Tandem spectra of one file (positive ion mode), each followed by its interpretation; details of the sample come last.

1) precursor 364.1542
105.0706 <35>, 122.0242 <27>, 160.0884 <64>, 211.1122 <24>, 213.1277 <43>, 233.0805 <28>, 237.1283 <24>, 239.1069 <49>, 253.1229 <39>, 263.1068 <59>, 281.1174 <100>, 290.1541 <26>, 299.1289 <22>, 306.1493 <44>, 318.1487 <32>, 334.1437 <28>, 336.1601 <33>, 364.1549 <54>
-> Composition C22H22NO4+; not identified further. Retention 647 s.
Peak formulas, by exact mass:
105.0706 C8H9+
122.0242 C6H4NO2+
160.0884 C11H12O+•
211.1122 C15H15O+
213.1277 C15H17O+
233.0805 C13H13O4+
237.1283 C17H17O+
239.1069 C16H15O2+
253.1229 C17H17O2+
263.1068 C18H15O2+
281.1174 C18H17O3+
290.1541 C20H20NO+
299.1289 C18H19O4+
306.1493 C20H20NO2+
318.1487 C21H20NO2+
334.1437 C21H20NO3+
336.1601 C21H22NO3+
364.1549 precursor

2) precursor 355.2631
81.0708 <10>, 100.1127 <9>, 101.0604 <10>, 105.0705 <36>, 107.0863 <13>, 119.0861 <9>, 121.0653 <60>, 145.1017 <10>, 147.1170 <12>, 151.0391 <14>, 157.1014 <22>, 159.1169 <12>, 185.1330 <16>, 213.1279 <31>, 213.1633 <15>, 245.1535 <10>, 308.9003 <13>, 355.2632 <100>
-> Composition C24H35O2+; not identified further. May be an in-source fragment. Retention 650 s.
Peak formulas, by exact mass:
81.0708 C6H9+
101.0604 C5H9O2+
105.0705 C8H9+
107.0863 C8H11+
119.0861 C9H11+
121.0653 C8H9O+
145.1017 C11H13+
147.1170 C11H15+
157.1014 C12H13+
159.1169 C12H15+
185.1330 C14H17+
213.1279 C15H17O+
245.1535 C16H21O2+
355.2632 precursor

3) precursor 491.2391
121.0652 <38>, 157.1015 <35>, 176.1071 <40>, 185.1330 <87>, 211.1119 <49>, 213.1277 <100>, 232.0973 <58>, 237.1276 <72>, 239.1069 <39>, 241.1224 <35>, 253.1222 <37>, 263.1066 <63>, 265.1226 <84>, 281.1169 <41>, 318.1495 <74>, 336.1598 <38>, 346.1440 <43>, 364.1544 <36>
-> C25H35N2O8+; most likely C25H31NO8 as [M+NH4]+. No structure assigned. Retention 652 s.
Structure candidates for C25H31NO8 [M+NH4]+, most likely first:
CC=C(C=C(C)C=C(C)C=CC=C(C)C(=O)C12OC1C(O)(CCOC(C)=O)NC2=O)C(=O)OC (in silico) 0.12
other 0.88
Peak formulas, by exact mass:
121.0652 C8H9O+
157.1015 C12H13+
176.1071 C11H14NO+
185.1330 C14H17+
211.1119 C15H15O+
213.1277 C15H17O+
232.0973 C13H14NO3+
237.1276 C17H17O+
239.1069 C16H15O2+
241.1224 C16H17O2+
253.1222 C17H17O2+
263.1066 C18H15O2+
265.1226 C18H17O2+
281.1169 C18H17O3+
346.1440 C22H20NO3+
364.1544 C22H22NO4+

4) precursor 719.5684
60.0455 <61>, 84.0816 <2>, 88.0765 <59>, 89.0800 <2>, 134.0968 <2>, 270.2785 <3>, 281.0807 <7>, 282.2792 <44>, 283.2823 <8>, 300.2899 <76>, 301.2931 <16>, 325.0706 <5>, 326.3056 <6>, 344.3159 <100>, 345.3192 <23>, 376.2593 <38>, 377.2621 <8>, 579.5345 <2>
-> Unassigned. Retention 655 s.

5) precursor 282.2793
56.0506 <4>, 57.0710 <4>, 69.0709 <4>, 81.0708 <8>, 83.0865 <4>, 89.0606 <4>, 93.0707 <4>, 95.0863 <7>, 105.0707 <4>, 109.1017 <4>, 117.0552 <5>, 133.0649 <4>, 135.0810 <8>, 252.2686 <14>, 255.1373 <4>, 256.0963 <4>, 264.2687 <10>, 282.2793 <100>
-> Composition C18H36NO+; not identified further. Retention 655 s.
Peak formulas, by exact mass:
56.0506 C3H6N+
57.0710 C4H9+
69.0709 C5H9+
81.0708 C6H9+
83.0865 C6H11+
93.0707 C7H9+
95.0863 C7H11+
105.0707 C8H9+
109.1017 C8H13+
252.2686 C17H34N+
264.2687 C18H34N+
282.2793 precursor

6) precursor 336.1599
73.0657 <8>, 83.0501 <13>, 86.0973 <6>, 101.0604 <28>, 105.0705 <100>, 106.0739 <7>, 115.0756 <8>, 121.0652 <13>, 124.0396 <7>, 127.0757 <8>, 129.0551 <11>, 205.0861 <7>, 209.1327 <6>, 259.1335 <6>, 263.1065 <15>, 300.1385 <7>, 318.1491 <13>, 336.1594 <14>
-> Composition C21H22NO3+; not identified further. Retention 657 s.
Peak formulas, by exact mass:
73.0657 C4H9O+
83.0501 C5H7O+
86.0973 C5H12N+
101.0604 C5H9O2+
105.0705 C8H9+
115.0756 C6H11O2+
121.0652 C8H9O+
124.0396 C6H6NO2+
127.0757 C7H11O2+
129.0551 C6H9O3+
205.0861 C12H13O3+
209.1327 C16H17+
259.1335 C16H19O3+
263.1065 C18H15O2+
300.1385 C21H18NO+
318.1491 C21H20NO2+
336.1594 precursor

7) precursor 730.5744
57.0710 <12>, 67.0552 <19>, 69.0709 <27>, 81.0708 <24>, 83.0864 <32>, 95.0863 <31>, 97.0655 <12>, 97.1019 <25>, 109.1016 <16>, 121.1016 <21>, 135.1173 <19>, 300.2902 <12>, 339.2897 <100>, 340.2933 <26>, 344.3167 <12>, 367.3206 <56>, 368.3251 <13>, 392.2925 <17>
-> Composition C41H81NO7P+; not identified further. Retention 657 s.
Peak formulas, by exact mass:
57.0710 C4H9+
67.0552 C5H7+
69.0709 C5H9+
81.0708 C6H9+
83.0864 C6H11+
95.0863 C7H11+
97.0655 C6H9O+
97.1019 C7H13+
109.1016 C8H13+
121.1016 C9H13+
135.1173 C10H15+
300.2902 C18H38NO2+
339.2897 C21H39O3+
344.3167 C20H42NO3+
367.3206 C23H43O3+
392.2925 C20H43NO4P+

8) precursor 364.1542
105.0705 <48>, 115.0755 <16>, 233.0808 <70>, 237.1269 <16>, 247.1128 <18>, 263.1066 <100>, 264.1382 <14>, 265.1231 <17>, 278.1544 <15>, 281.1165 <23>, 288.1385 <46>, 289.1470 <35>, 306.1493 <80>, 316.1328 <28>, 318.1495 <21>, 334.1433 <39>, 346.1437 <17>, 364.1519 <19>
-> Composition C22H22NO4+; not identified further. Retention 657 s.
Peak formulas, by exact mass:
105.0705 C8H9+
115.0755 C6H11O2+
233.0808 C13H13O4+
247.1128 C18H15O+
263.1066 C18H15O2+
264.1382 C18H18NO+
265.1231 C18H17O2+
278.1544 C19H20NO+
288.1385 C20H18NO+
289.1470 C20H19NO+•
306.1493 C20H20NO2+
316.1328 C21H18NO2+
318.1495 C21H20NO2+
334.1433 C21H20NO3+
346.1437 C22H20NO3+
364.1519 precursor

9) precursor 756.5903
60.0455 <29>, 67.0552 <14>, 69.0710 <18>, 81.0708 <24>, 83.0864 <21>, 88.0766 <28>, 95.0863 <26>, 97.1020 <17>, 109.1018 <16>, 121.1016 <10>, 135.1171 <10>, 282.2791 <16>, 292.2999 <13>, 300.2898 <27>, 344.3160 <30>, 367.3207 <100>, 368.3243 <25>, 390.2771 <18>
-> Composition C43H83NO7P+; not identified further. Retention 658 s.
Peak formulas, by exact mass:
60.0455 C2H6NO+
67.0552 C5H7+
69.0710 C5H9+
81.0708 C6H9+
83.0864 C6H11+
88.0766 C4H10NO+
95.0863 C7H11+
97.1020 C7H13+
109.1018 C8H13+
121.1016 C9H13+
135.1171 C10H15+
282.2791 C18H36NO+
292.2999 C20H38N+
300.2898 C18H38NO2+
344.3160 C20H42NO3+
367.3207 C23H43O3+
390.2771 C20H41NO4P+

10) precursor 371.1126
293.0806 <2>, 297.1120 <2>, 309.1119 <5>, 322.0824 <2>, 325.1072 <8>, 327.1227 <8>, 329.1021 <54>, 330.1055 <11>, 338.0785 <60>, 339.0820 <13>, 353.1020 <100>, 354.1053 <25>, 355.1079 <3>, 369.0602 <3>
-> C20H19O7+; most likely C20H18O7 as [M+H]+. No structure assigned. Retention 658 s.
Peak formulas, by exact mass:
309.1119 C19H17O4+
325.1072 C19H17O5+
327.1227 C19H19O5+
329.1021 C18H17O6+
338.0785 C19H14O6+•
353.1020 C20H17O6+

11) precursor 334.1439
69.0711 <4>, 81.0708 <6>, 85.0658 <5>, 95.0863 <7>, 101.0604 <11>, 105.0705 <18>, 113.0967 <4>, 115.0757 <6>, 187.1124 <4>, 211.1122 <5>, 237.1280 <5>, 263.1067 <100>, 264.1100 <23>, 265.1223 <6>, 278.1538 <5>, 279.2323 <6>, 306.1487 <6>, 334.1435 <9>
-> Ion formula probably C21H20NO3+. Retention 661 s.
Peak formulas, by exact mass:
81.0708 C6H9+
85.0658 C5H9O+
95.0863 C7H11+
101.0604 C5H9O2+
105.0705 C8H9+
113.0967 C7H13O+
115.0757 C6H11O2+
187.1124 C13H15O+
211.1122 C15H15O+
237.1280 C17H17O+
263.1067 C18H15O2+
265.1223 C18H17O2+
278.1538 C19H20NO+
306.1487 C20H20NO2+
334.1435 precursor

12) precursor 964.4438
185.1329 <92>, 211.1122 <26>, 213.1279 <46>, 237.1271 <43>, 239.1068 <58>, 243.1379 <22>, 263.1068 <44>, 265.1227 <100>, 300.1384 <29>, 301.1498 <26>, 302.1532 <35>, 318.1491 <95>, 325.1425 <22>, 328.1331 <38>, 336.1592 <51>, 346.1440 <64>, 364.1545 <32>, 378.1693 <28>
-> C50H66N3O16+; most likely C25H31NO8 as [2M+NH4]+. No structure assigned. Another ion of the same compound would help confirm this. Retention 661 s.
Peak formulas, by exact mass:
185.1329 C14H17+
211.1122 C15H15O+
213.1279 C15H17O+
239.1068 C16H15O2+
243.1379 C16H19O2+
263.1068 C18H15O2+
265.1227 C18H17O2+
300.1384 C21H18NO+
301.1498 C11H25O9+
302.1532 C18H22O4+•
318.1491 C21H20NO2+
325.1425 C18H19N3O3+•
328.1331 C22H18NO2+
336.1592 C21H22NO3+
346.1440 C22H20NO3+
364.1545 C22H22NO4+

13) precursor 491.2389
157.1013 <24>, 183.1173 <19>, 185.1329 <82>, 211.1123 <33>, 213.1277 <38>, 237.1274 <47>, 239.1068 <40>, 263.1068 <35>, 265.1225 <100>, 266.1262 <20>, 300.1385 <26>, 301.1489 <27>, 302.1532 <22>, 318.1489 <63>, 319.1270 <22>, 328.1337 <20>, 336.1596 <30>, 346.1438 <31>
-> C25H35N2O8+; most likely C25H31NO8 as [M+NH4]+. No structure assigned. Retention 663 s.
Structure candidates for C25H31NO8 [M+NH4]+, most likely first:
CC=C(C=C(C)C=C(C)C=CC=C(C)C(=O)C12OC1C(O)(CCOC(C)=O)NC2=O)C(=O)OC (in silico) 0.12
other 0.88
Peak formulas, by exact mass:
157.1013 C12H13+
183.1173 C14H15+
185.1329 C14H17+
211.1123 C15H15O+
213.1277 C15H17O+
237.1274 C17H17O+
239.1068 C16H15O2+
263.1068 C18H15O2+
265.1225 C18H17O2+
302.1532 C18H22O4+•
319.1270 C13H21NO8+•
328.1337 C22H18NO2+
346.1438 C22H20NO3+

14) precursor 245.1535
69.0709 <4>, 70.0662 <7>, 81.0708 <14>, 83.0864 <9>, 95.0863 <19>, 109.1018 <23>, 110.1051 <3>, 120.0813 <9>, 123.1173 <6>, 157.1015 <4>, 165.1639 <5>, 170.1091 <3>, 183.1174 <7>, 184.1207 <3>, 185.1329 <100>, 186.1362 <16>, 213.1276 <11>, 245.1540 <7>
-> Composition C16H21O2+; not identified further. Retention 663 s.
Peak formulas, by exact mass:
69.0709 C5H9+
81.0708 C6H9+
83.0864 C6H11+
95.0863 C7H11+
109.1018 C8H13+
123.1173 C9H15+
157.1015 C12H13+
183.1174 C14H15+
185.1329 C14H17+
213.1276 C15H17O+
245.1540 precursor

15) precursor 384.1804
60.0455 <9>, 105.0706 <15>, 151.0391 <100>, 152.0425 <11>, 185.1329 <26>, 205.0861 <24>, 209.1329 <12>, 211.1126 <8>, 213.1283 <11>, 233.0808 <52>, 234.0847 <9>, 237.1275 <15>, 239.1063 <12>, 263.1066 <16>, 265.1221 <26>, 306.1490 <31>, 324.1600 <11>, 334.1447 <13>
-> Composition C22H26NO5+; not identified further. Retention 664 s.
Peak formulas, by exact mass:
60.0455 C2H6NO+
105.0706 C8H9+
151.0391 C8H7O3+
185.1329 C14H17+
205.0861 C12H13O3+
209.1329 C16H17+
211.1126 C15H15O+
213.1283 C15H17O+
233.0808 C13H13O4+
237.1275 C17H17O+
239.1063 C16H15O2+
263.1066 C18H15O2+
265.1221 C18H17O2+
306.1490 C20H20NO2+
324.1600 C20H22NO3+
334.1447 C21H20NO3+

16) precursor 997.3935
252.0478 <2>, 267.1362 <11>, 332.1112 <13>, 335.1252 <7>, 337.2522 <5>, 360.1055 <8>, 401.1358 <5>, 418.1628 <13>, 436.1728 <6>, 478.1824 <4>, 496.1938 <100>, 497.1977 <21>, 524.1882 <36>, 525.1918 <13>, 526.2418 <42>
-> No confident match or formula. Retention 665 s.

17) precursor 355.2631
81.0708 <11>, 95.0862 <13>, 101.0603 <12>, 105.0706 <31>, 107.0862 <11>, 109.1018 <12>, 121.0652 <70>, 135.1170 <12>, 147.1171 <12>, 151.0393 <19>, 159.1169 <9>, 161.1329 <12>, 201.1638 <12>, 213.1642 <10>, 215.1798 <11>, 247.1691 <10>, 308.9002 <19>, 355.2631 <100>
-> Composition C24H35O2+; not identified further. Retention 665 s.
Peak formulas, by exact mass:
81.0708 C6H9+
95.0862 C7H11+
101.0603 C5H9O2+
105.0706 C8H9+
107.0862 C8H11+
109.1018 C8H13+
121.0652 C8H9O+
135.1170 C10H15+
147.1171 C11H15+
159.1169 C12H15+
161.1329 C12H17+
201.1638 C15H21+
213.1642 C16H21+
215.1798 C16H23+
247.1691 C16H23O2+
355.2631 precursor

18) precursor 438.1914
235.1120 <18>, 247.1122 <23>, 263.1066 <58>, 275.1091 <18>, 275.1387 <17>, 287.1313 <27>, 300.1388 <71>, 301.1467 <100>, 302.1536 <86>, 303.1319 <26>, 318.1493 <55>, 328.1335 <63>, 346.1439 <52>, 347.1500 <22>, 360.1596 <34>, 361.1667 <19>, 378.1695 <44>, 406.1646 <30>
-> C25H28NO6+; most likely C25H27NO6 as [M+H]+. No structure assigned. Retention 666 s.
Peak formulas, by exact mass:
235.1120 C17H15O+
247.1122 C18H15O+
263.1066 C18H15O2+
287.1313 C20H17NO+•
300.1388 C21H18NO+
301.1467 C21H19NO+•
302.1536 C21H20NO+
318.1493 C21H20NO2+
328.1335 C22H18NO2+
346.1439 C22H20NO3+
360.1596 C23H22NO3+
361.1667 C20H25O6+
378.1695 C23H24NO4+
406.1646 C24H24NO5+

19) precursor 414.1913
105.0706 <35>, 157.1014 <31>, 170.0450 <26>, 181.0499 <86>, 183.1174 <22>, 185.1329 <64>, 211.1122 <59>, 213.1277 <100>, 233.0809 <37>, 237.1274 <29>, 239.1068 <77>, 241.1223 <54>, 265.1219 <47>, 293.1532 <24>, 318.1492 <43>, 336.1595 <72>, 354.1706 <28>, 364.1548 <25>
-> C23H28NO6+; most likely C23H27NO6 as [M+H]+. No structure assigned. Retention 666 s.
Peak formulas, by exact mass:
105.0706 C8H9+
157.1014 C12H13+
170.0450 C7H8NO4+
181.0499 C9H9O4+
183.1174 C14H15+
185.1329 C14H17+
211.1122 C15H15O+
213.1277 C15H17O+
233.0809 C13H13O4+
237.1274 C17H17O+
239.1068 C16H15O2+
241.1223 C16H17O2+
265.1219 C18H17O2+
293.1532 C20H21O2+
318.1492 C21H20NO2+
336.1595 C21H22NO3+
354.1706 C21H24NO4+
364.1548 C22H22NO4+

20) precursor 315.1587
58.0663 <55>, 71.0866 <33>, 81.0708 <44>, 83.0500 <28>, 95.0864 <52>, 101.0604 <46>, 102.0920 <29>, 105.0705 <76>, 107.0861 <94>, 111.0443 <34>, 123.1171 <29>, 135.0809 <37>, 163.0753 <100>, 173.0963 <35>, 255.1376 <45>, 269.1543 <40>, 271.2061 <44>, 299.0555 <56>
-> Composition C19H23O4+; not identified further. Retention 668 s.
Peak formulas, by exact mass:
71.0866 C5H11+
81.0708 C6H9+
83.0500 C5H7O+
95.0864 C7H11+
101.0604 C5H9O2+
105.0705 C8H9+
107.0861 C8H11+
111.0443 C6H7O2+
123.1171 C9H15+
135.0809 C9H11O+
163.0753 C10H11O2+
173.0963 C12H13O+
255.1376 C17H19O2+
269.1543 C18H21O2+

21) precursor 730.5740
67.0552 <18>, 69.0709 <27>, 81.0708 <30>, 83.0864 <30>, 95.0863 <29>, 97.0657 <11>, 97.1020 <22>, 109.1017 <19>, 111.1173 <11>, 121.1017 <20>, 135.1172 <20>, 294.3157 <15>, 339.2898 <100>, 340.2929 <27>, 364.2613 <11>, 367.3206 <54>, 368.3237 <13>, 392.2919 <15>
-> Composition C41H81NO7P+; not identified further. Retention 668 s.
Peak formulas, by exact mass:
67.0552 C5H7+
69.0709 C5H9+
81.0708 C6H9+
83.0864 C6H11+
95.0863 C7H11+
97.0657 C6H9O+
97.1020 C7H13+
109.1017 C8H13+
111.1173 C8H15+
121.1017 C9H13+
135.1172 C10H15+
294.3157 C20H40N+
339.2898 C21H39O3+
364.2613 C18H39NO4P+
367.3206 C23H43O3+
392.2919 C20H43NO4P+

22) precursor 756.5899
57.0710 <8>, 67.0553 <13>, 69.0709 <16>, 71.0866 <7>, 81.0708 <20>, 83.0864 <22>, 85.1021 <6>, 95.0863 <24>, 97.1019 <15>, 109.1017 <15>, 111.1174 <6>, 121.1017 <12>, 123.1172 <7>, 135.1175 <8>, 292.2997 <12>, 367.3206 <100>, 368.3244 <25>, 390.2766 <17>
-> C43H83NO7P+; most likely C43H82NO7P as [M+H]+. No structure assigned. Retention 669 s.
Peak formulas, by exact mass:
57.0710 C4H9+
67.0553 C5H7+
69.0709 C5H9+
71.0866 C5H11+
81.0708 C6H9+
83.0864 C6H11+
85.1021 C6H13+
95.0863 C7H11+
97.1019 C7H13+
109.1017 C8H13+
111.1174 C8H15+
121.1017 C9H13+
123.1172 C9H15+
135.1175 C10H15+
292.2997 C20H38N+
367.3206 C23H43O3+
390.2766 C20H41NO4P+

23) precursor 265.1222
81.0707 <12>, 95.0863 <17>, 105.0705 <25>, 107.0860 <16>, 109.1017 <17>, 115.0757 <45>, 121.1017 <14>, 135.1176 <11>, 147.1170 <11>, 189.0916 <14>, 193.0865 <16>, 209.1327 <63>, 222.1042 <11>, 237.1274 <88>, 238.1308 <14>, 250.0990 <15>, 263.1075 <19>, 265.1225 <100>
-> Composition C18H17O2+; not identified further. May be an in-source fragment. Retention 669 s.
Peak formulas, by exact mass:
81.0707 C6H9+
95.0863 C7H11+
105.0705 C8H9+
107.0860 C8H11+
115.0757 C6H11O2+
189.0916 C12H13O2+
209.1327 C16H17+
222.1042 C16H14O+•
237.1274 C17H17O+
250.0990 C17H14O2+•
265.1225 precursor

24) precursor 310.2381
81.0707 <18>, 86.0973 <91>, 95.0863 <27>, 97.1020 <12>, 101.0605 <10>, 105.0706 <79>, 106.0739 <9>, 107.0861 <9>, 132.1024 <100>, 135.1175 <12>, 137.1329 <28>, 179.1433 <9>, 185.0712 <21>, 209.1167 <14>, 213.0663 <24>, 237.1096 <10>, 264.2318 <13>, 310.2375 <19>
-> C18H32NO3+; most likely C18H31NO3 as [M+H]+. No structure assigned. Retention 671 s.
Peak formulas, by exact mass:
81.0707 C6H9+
86.0973 C5H12N+
95.0863 C7H11+
97.1020 C7H13+
101.0605 C5H9O2+
105.0706 C8H9+
107.0861 C8H11+
132.1024 C6H14NO2+
135.1175 C10H15+
137.1329 C10H17+
179.1433 C12H19O+
264.2318 C17H30NO+
310.2375 precursor

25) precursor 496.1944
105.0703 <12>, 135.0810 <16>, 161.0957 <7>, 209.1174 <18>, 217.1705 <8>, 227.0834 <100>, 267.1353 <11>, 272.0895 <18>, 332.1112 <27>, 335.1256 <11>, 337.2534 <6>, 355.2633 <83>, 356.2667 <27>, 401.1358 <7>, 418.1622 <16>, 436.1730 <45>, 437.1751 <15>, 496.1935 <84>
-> C25H31NNaO8+; most likely C25H31NO8 as [M+Na]+. No structure assigned. Retention 673 s.
Peak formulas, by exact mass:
105.0703 C8H9+
135.0810 C9H11O+
161.0957 C11H13O+
209.1174 C12H17O3+
267.1353 C16H20NaO2+
272.0895 C13H15NNaO4+
332.1112 C15H19NNaO6+
335.1256 C19H20NaO4+
418.1622 C23H25NNaO5+
436.1730 C23H27NNaO6+
496.1935 precursor

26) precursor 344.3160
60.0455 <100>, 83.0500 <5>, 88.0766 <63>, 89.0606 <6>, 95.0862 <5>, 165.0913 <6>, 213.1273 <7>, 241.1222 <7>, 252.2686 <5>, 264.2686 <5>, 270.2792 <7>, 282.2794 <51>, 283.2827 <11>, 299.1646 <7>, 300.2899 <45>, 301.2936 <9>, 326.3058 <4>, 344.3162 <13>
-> Composition C20H42NO3+; not identified further. Retention 674 s.
Structure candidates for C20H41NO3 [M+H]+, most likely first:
4-(hydroxymethyl)-2-methyl-6-tetradecyl-1,3-oxazinan-5-ol, CCCCCCCCCCCCCCC1OC(C)NC(CO)C1O 0.39
other 0.61
Peak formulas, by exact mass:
60.0455 C2H6NO+
83.0500 C5H7O+
88.0766 C4H10NO+
95.0862 C7H11+
252.2686 C17H34N+
264.2686 C18H34N+
270.2792 C17H36NO+
282.2794 C18H36NO+
300.2899 C18H38NO2+
326.3058 C20H40NO2+
344.3162 precursor

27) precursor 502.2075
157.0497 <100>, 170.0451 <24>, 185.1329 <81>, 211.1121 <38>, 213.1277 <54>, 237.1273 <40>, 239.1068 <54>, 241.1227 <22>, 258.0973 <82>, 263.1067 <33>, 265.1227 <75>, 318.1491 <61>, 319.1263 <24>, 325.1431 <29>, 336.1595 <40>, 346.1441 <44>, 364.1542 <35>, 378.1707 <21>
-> C26H32NO9+; most likely C26H31NO9 as [M+H]+. No structure assigned. Retention 674 s.
Peak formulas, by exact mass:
157.0497 C7H9O4+
170.0451 C7H8NO4+
185.1329 C14H17+
211.1121 C15H15O+
213.1277 C15H17O+
237.1273 C17H17O+
239.1068 C16H15O2+
241.1227 C16H17O2+
258.0973 C11H16NO6+
263.1067 C18H15O2+
265.1227 C18H17O2+
318.1491 C21H20NO2+
319.1263 C13H21NO8+•
325.1431 C20H21O4+
336.1595 C21H22NO3+
364.1542 C22H22NO4+
378.1707 C23H24NO4+

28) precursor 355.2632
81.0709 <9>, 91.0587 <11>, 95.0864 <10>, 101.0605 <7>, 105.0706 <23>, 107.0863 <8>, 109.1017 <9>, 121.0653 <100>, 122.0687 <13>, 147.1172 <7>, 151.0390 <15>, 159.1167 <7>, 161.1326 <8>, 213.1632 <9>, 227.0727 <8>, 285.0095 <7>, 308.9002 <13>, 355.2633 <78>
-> Composition C24H35O2+; not identified further. May be an in-source fragment. Retention 676 s.
Peak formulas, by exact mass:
81.0709 C6H9+
95.0864 C7H11+
101.0605 C5H9O2+
105.0706 C8H9+
107.0863 C8H11+
109.1017 C8H13+
121.0653 C8H9O+
147.1172 C11H15+
159.1167 C12H15+
161.1326 C12H17+
355.2633 precursor

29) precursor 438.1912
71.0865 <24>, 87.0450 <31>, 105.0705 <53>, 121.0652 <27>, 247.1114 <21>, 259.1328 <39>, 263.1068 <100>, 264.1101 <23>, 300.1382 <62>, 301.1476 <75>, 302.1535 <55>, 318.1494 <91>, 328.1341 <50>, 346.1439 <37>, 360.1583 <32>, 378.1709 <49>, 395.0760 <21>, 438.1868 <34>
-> C25H28NO6+; most likely C25H27NO6 as [M+H]+. No structure assigned. Retention 676 s.
Peak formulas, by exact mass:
71.0865 C5H11+
87.0450 C4H7O2+
105.0705 C8H9+
121.0652 C8H9O+
247.1114 C18H15O+
259.1328 C16H19O3+
263.1068 C18H15O2+
300.1382 C21H18NO+
301.1476 C21H19NO+•
302.1535 C21H20NO+
318.1494 C21H20NO2+
328.1341 C22H18NO2+
346.1439 C22H20NO3+
360.1583 C20H24O6+•
378.1709 C23H24NO4+

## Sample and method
Source: Fusarium fujikuroi
Mass spectrometer: Q Exactive
Material: culture extract
Treatment: unconditioned medium control
Medium: low-nitrogen ICI medium (6 mM NH4NO3)
Project: Fusarium
Repository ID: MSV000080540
